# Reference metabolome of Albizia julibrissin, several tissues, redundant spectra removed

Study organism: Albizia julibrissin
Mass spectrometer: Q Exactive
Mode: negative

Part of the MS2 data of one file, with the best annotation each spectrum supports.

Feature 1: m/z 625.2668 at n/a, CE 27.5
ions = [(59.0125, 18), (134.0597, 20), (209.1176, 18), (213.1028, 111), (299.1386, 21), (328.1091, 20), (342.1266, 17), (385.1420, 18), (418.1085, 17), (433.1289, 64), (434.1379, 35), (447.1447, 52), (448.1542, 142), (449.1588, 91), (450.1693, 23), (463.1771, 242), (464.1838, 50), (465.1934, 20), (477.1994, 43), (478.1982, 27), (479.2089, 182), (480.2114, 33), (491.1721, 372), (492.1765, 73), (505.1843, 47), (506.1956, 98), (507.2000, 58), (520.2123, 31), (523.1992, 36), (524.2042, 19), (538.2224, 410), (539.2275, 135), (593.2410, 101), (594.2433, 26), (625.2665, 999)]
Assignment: Peaks explained: 593.2410 C34H33N4O6-, 491.1721 C29H23N4O4-, 464.1838 C25H26N3O6-, 447.1447 C26H23O7-, 433.1289 C25H21O7-, 213.1028 C13H13N2O-. Ion C35H37N4O7-, likely [M-H]- of C35H38N4O7; structure open. Estimated probability 0.94.

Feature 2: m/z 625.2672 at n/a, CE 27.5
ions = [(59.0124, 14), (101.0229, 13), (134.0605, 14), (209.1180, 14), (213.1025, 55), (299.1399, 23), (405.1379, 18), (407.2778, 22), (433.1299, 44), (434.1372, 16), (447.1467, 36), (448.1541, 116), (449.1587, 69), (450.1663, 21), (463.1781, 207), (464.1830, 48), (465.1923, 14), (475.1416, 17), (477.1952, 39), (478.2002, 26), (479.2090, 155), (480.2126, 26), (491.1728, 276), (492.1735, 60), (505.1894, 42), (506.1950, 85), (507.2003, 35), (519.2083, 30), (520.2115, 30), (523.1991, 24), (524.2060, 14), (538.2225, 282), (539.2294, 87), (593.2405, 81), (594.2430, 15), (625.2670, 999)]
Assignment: Fragments: 593.2405 C34H33N4O6-, 539.2294 C31H31N4O5-, 506.1950 C27H28N3O7-, 491.1728 C29H23N4O4-, 463.1781 C28H23N4O3-, 213.1025 C13H13N2O-. Ion C35H37N4O7-, likely [M-H]- of C35H38N4O7; structure open. Estimated probability 0.94.

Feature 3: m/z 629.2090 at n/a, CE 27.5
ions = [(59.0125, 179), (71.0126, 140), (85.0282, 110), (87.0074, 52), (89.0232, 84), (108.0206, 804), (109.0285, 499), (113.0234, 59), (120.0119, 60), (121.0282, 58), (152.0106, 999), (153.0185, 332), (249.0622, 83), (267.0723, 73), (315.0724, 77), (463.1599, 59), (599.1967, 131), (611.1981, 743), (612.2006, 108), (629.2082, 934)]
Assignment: Fragments: 611.1981 C27H30F3N4O9-, 599.1967 C26H30F3N4O9-, 108.0206 C4H2N3O-. Ion C27H32F3N4O10-; neutral C27H33F3N4O10, RDBE 12; structure open.

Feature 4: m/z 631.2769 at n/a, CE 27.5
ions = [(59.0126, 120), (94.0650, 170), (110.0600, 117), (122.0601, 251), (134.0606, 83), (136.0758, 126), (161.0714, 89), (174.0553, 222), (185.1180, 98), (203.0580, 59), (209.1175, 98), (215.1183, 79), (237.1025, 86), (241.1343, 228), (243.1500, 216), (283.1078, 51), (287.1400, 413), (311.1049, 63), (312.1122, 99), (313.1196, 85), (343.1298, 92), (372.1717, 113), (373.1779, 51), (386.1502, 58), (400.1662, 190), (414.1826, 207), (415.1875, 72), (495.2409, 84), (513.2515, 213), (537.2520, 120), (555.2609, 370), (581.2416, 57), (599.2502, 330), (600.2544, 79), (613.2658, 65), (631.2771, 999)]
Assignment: Ion C34H39N4O8-, likely [M-H]- of C34H40N4O8; structure open. Likely class: Tetrapyrroles and derivatives. Estimated probability 0.99.
Candidates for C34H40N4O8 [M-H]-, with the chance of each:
C=CC1=C(C)C(Cc2[nH]c(C3c4[nH]c(CC5NC(=O)C(C)=C5CCO)c(C)c4C(=O)C3C(=O)OC)c(CCC(=O)O)c2C)NC1=O (11%)
COC(=O)C1C(=O)c2c([nH]c(Cc3[nH]c(C=O)c(C)c3CCO)c2C)C1c1[nH]c(CC2NC(=O)C(C)=C2C)c(C)c1CCC(=O)O (in silico) (7%)
something else (82%)

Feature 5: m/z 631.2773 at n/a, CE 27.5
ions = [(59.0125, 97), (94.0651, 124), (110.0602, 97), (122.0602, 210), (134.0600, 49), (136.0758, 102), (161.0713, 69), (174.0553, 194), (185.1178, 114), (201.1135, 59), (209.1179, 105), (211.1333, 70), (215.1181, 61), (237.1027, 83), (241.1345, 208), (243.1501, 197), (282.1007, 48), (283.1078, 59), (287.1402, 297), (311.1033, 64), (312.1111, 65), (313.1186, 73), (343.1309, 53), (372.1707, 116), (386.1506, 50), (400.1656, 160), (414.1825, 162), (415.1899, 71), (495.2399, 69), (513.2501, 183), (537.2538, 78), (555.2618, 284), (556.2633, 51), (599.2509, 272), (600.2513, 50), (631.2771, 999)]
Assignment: Assigned ions: 599.2509 C33H35N4O7-, 555.2618 C32H35N4O5-, 287.1402 C16H19N2O3-, 241.1345 C15H17N2O-. Ion C34H39N4O8-, likely [M-H]- of C34H40N4O8; structure open. Estimated probability 0.99.
Candidates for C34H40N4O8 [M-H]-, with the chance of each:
C=CC1=C(C)C(Cc2[nH]c(C3c4[nH]c(CC5NC(=O)C(C)=C5CCO)c(C)c4C(=O)C3C(=O)OC)c(CCC(=O)O)c2C)NC1=O (11%)
COC(=O)C1C(=O)c2c([nH]c(Cc3[nH]c(C=O)c(C)c3CCO)c2C)C1c1[nH]c(CC2NC(=O)C(C)=C2C)c(C)c1CCC(=O)O (in silico) (7%)
something else (82%)

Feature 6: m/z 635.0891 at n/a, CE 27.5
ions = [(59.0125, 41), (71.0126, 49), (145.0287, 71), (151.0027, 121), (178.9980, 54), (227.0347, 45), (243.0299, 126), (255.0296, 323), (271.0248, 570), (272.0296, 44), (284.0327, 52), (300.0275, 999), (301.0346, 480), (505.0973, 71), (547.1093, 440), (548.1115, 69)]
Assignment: Main product ions: 547.1093 C25H23O14-, 243.0299 C13H7O5-, 227.0347 C13H7O4-, 145.0287 C9H5O2-. Ion C27H23O18-, likely [M-H]- of C27H24O18; structure open. Estimated probability 0.98.

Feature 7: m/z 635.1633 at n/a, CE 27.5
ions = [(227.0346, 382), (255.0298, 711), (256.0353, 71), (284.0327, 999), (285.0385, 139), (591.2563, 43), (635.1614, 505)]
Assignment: Ion C29H31O16-, likely [M-H]- of C29H32O16; structure open. Likely class: Flavonoids. Estimated probability 1.00.
Candidates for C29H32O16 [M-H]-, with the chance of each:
CC(=O)OCC1OC(Oc2c(-c3ccc(O)cc3)oc3cc(O)cc(O)c3c2=O)C(OC2OC(C)C(O)C(O)C2O)C(O)C1O (in silico) (13%)
Multiflorin A, CC(=O)OCC1OC(OC2C(C)OC(Oc3c(-c4ccc(O)cc4)oc4cc(O)cc(O)c4c3=O)C(O)C2O)C(O)C(O)C1O (4%)
something else (83%)

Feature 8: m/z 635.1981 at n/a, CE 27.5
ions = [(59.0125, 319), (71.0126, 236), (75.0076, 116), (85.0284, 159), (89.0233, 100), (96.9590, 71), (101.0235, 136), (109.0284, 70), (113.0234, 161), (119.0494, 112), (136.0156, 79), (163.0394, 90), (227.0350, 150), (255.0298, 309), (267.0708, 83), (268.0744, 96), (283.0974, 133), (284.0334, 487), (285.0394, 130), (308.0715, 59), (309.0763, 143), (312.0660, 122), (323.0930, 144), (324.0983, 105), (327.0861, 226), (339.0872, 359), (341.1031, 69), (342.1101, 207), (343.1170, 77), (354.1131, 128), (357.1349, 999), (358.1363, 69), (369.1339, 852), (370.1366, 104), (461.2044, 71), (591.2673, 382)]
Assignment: Fragments: 369.1339 C21H21O6-, 357.1349 C20H21O6-. Ion C30H35O15-, likely [M-H]- of C30H36O15; structure open. Estimated probability 0.94.

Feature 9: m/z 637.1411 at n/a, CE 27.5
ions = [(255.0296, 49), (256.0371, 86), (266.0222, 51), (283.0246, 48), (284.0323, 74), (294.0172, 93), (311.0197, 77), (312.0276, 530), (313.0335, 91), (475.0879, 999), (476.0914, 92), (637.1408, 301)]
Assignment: Ion C28H29O17-, likely [M-H]- of C28H30O17; structure open. Estimated probability 0.99.

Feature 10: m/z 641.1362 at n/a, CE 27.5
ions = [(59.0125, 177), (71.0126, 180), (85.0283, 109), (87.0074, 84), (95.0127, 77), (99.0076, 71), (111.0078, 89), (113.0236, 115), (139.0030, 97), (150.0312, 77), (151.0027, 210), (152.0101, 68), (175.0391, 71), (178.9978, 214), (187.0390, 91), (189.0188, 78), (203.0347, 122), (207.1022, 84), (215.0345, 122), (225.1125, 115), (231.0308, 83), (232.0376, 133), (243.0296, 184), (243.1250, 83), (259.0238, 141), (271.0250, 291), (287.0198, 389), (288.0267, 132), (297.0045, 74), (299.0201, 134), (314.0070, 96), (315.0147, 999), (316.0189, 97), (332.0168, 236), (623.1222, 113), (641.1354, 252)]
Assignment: Assigned ions: 243.0296 C13H7O5-, 225.1125 C12H17O4-, 215.0345 C12H7O4-, 207.1022 C12H15O3-, 203.0347 C11H7O4-, 113.0236 C5H5O3-. Ion C27H29O18-, likely [M-H]- of C27H30O18; structure open. Likely class: Flavonoids. Estimated probability 0.96.

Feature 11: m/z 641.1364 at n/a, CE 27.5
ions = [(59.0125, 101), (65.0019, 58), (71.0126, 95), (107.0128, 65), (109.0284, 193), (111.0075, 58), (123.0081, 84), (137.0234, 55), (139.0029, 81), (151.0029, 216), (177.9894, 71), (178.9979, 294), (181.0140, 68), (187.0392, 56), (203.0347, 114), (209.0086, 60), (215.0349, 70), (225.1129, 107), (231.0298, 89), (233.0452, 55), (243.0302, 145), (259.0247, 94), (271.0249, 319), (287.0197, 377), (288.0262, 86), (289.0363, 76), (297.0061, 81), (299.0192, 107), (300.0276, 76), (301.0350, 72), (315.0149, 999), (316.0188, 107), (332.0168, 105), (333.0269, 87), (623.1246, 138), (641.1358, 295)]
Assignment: Assigned ions: 623.1246 C27H27O17-, 243.0302 C13H7O5-. Ion C27H29O18-, likely [M-H]- of C27H30O18; structure open. Likely class: Flavonoids. Estimated probability 0.98.

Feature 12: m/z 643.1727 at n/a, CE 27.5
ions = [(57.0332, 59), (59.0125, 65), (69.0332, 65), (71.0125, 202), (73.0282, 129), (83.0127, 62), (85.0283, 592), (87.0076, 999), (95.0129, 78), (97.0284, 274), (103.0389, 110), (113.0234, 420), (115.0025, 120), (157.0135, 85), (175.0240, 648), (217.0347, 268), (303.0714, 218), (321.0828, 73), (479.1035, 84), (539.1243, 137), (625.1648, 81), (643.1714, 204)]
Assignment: C24H26F3N8O10- fits the precursor and fragments; [M-H]- of C24H27F3N8O10. Structure not assigned.

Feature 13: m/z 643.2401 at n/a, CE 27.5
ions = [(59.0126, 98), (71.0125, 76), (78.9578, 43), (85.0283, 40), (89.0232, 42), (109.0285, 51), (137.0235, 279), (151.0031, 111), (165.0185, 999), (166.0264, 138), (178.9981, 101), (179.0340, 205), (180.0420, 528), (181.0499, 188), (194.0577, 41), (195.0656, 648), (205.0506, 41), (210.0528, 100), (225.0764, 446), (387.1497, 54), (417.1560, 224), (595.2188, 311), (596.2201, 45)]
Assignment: Peaks explained: 595.2188 C32H35O11-, 225.0764 C11H13O5-, 195.0656 C10H11O4-, 165.0185 C8H5O4-. The ion is C33H39O13-. Likely class: Furanoid lignans. Estimated probability 0.99.

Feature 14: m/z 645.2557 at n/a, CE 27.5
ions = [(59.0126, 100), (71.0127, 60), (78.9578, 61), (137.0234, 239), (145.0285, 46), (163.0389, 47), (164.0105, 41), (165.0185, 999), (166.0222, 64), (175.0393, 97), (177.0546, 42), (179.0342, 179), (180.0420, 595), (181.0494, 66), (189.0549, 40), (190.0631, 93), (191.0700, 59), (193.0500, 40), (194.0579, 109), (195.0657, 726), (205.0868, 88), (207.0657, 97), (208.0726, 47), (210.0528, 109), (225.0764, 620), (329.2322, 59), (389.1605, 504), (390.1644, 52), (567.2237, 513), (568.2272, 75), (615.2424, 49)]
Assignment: Fragment formulas: 567.2237 C31H35O10-, 389.1605 C21H25O7-, 225.0764 C11H13O5-, 195.0657 C10H11O4-, 179.0342 C9H7O4-, 165.0185 C8H5O4-. Ion C33H41O13-, likely [M-H]- of C33H42O13; structure open. Estimated probability 0.97.

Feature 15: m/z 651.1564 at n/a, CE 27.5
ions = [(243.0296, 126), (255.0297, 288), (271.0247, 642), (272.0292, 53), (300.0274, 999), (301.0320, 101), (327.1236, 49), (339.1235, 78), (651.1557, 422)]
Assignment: Fragments: 339.1235 C20H19O5-, 327.1236 C19H19O5-, 243.0296 C13H7O5-. Ion C29H31O17-, likely [M-H]- of C29H32O17; structure open. Likely class: Flavonoids. Estimated probability 0.99.

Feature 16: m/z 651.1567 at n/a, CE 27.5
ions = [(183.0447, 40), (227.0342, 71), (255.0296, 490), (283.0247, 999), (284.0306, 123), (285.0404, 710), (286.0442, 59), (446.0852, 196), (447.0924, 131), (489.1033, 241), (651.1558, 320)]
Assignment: Fragments: 489.1033 C23H21O12-, 447.0924 C21H19O11-, 285.0404 C15H9O6-. Ion C29H31O17-, likely [M-H]- of C29H32O17; structure open. Likely class: Flavonoids. Estimated probability 1.00.
Candidates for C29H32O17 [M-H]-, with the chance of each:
CC(=O)OCC1OC(Oc2c(-c3ccc(O)cc3)oc3cc(OC4OC(CO)C(O)C(O)C4O)cc(O)c3c2=O)C(O)C(O)C1O (24%)
2''-Acetylpaeonoside, CC(=O)OC1C(Oc2c(-c3ccc(O)cc3)oc3cc(OC4OC(CO)C(O)C(O)C4O)cc(O)c3c2=O)OC(CO)C(O)C1O (10%)
something else (66%)

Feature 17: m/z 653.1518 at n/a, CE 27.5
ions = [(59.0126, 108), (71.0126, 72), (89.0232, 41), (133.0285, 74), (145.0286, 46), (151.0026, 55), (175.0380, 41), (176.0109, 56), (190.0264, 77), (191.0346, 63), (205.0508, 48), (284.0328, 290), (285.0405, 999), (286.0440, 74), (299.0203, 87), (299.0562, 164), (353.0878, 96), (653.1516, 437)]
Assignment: Main product ions: 353.0878 C16H17O9-, 299.0562 C16H11O6-, 285.0405 C15H9O6-, 191.0346 C10H7O4-. Ion C32H29O15-, likely [M-H]- of C32H30O15; structure open. Estimated probability 0.97.
Candidates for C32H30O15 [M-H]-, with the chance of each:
COc1cc(C=CC(=O)OCC2OC(Oc3cc(O)c4c(=O)cc(-c5ccc(O)c(O)c5)oc4c3)C(O)C(O)C2O)cc(OC)c1O (in silico) (9%)
COc1cc(C=CC(=O)OC2C(Oc3cc(O)c4c(=O)cc(-c5ccc(O)c(O)c5)oc4c3)OC(CO)C(O)C2O)cc(OC)c1O (in silico) (4%)
something else (87%)

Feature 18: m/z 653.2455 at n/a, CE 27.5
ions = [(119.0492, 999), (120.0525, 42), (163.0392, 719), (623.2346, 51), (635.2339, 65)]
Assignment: Fragments: 635.2339 C34H29F2N8O3-, 623.2346 C33H29F2N8O3-. Formula only (level 4): C34H32F2N8O4, [M-H]-.
